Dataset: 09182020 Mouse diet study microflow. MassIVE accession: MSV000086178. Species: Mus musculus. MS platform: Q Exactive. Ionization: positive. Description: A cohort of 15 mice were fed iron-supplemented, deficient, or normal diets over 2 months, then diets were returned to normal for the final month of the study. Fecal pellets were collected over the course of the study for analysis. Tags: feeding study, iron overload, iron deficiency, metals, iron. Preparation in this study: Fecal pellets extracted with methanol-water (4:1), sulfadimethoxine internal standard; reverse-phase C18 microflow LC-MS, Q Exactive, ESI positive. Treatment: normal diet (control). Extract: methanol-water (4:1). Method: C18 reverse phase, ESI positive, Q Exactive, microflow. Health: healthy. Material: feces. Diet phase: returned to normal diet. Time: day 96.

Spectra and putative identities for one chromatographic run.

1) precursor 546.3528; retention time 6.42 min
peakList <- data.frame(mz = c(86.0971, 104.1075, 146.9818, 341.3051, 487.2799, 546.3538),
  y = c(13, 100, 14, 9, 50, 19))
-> Fragment formulas: 487.2799 C23H45NaO7P+, 341.3051 C21H41O3+, 146.9818 C2H5NaO4P+, 104.1075 C5H14NO+, 86.0971 C5H12N+. C26H54NO7P, seen as [M+Na]+: LPC 18:0. Branching and the place of the chain on the backbone are not determined. Class: lysophosphatidylcholine.

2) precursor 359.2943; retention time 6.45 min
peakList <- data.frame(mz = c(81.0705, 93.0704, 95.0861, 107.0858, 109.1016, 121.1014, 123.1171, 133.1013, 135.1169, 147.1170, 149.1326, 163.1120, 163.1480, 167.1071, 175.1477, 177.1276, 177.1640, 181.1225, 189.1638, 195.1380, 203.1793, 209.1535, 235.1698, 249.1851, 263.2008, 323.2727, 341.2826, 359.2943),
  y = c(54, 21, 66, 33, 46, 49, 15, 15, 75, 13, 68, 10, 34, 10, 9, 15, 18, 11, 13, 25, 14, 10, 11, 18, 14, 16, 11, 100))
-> Assigned ions: 149.1326 C11H17+, 135.1169 C10H15+, 121.1014 C9H13+, 109.1016 C8H13+, 95.0861 C7H11+, 81.0705 C6H9+. The ion is C24H39O2+. Likely class: Steroids and steroid derivatives.

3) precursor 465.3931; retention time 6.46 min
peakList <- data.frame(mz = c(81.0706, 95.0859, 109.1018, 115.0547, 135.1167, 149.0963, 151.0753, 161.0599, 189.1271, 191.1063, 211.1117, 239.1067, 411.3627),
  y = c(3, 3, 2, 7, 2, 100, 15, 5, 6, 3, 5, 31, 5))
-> Fragments: 189.1271 C13H17O+, 151.0753 C9H11O2+, 149.0963 C10H13O+, 115.0547 C9H7+. Ion C29H53O4+; neutral C29H52O4, RDBE 4; structure open.
